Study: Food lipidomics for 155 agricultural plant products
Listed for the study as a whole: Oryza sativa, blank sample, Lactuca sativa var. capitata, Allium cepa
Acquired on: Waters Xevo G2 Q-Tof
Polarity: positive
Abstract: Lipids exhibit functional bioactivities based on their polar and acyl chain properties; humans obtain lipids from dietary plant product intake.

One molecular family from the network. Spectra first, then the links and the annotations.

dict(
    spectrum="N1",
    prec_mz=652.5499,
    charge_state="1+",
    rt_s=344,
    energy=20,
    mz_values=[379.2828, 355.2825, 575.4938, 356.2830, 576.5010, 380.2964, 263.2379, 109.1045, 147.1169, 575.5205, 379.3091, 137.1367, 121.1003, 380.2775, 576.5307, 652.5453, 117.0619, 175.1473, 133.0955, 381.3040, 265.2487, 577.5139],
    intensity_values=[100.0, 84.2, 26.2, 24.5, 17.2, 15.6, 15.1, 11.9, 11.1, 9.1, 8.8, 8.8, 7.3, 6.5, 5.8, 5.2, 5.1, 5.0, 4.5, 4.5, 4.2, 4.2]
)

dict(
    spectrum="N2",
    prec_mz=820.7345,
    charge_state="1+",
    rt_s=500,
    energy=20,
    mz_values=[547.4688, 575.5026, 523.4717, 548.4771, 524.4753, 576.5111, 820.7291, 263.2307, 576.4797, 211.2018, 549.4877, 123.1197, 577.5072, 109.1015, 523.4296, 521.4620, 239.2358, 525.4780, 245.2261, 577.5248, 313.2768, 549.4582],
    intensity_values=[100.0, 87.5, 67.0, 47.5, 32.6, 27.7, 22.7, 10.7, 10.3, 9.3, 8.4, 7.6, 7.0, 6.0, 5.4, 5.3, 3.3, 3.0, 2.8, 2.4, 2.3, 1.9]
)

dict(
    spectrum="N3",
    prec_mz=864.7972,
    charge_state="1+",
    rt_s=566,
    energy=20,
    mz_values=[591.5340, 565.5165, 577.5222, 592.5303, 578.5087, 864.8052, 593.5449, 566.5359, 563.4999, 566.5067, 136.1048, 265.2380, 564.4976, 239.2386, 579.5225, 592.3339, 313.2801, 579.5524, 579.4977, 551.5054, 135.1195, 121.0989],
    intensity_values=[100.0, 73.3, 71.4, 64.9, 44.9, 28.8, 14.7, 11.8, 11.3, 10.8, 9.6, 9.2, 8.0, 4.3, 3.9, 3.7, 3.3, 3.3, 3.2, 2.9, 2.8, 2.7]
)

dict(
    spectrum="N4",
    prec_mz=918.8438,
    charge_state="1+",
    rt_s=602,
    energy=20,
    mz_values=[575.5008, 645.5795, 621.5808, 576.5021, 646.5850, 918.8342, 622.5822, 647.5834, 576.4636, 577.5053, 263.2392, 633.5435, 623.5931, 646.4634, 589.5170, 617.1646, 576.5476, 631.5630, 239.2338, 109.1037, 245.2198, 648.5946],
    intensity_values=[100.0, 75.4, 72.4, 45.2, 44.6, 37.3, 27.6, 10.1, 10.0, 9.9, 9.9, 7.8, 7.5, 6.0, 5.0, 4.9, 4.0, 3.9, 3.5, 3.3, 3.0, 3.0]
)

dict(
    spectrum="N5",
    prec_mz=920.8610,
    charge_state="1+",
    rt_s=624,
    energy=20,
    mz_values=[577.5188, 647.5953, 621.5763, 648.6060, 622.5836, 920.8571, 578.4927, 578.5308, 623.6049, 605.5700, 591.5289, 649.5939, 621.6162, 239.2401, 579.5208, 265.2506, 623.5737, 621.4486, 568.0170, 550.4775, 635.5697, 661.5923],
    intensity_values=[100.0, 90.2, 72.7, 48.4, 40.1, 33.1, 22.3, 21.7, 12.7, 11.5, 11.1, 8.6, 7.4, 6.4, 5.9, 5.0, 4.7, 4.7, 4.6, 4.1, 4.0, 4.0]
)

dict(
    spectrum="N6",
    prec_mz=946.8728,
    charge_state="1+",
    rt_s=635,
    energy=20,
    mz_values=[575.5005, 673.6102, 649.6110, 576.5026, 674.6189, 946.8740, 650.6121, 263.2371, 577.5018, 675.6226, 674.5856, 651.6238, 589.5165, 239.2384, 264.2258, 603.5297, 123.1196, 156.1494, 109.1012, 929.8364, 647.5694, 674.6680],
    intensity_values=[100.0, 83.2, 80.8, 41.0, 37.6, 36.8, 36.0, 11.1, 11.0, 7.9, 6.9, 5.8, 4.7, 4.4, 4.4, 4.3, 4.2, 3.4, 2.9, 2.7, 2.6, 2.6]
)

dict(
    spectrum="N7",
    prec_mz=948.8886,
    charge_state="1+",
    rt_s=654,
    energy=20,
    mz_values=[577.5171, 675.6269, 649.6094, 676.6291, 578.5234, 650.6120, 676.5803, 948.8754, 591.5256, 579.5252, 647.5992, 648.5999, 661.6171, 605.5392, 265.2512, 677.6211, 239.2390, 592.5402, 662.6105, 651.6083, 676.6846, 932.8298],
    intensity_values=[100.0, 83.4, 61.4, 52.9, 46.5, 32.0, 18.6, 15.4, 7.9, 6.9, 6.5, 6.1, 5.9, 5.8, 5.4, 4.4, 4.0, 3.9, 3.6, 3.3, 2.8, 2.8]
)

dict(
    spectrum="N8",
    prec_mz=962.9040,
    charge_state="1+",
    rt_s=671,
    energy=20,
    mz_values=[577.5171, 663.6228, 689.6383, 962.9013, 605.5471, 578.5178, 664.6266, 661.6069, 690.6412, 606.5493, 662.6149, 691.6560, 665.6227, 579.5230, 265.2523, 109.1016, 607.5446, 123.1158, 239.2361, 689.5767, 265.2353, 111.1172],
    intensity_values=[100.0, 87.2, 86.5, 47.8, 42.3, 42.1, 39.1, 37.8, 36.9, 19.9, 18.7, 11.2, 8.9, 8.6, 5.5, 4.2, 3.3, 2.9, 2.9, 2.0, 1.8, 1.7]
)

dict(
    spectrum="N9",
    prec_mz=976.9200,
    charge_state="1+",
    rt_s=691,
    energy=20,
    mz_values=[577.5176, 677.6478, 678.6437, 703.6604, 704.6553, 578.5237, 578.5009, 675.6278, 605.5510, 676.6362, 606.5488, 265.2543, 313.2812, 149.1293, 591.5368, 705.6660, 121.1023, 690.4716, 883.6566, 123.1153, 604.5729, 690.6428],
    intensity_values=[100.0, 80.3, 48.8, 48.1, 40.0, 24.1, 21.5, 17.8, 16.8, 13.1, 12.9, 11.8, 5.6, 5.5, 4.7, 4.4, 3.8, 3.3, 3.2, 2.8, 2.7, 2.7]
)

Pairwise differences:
N2 to N6: +126.1382, +C9H18
N2 to N4: +98.1093, +C7H14
N6 to N7: +2.0159, +H2
N4 to N5: +2.0171, +H2
N1 to N4: +266.2939, +C19H38
N7 to N8: +14.0154, +CH2
N7 to N9: +28.0314, +C2H4
N3 to N8: +98.1068, +C7H14

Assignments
N2: Peaks explained: 575.5026 C37H67O4+, 547.4688 C35H63O4+. Lipid: TG 48:2 (C51H94O6, [M+NH4]+).
N6: Peaks explained: 673.6102 C44H81O4+, 575.5005 C37H67O4+. Ion formula C60H116NO6+; adduct and structure open. (p = 0.99)
N4: Ion formula C58H112NO6+; adduct and structure open. Class: Glycerolipids.
N7: Ion formula C60H118NO6+; adduct and structure open. Class: Glycerolipids.
N5: Lipid: TG 55:1 (C58H110O6, [M+NH4]+).
N1: Ion formula C39H74NO6+; adduct and structure open.
N8: Ion formula C61H120NO6+; adduct and structure open.
N9: Ion formula C62H122NO6+; adduct and structure open. Class: Glycerolipids.
N3: Fragments: 591.5340 C38H71O4+, 577.5222 C37H69O4+, 565.5165 C36H69O4+. Ion formula C54H106NO6+; adduct and structure open. (p = 0.99)
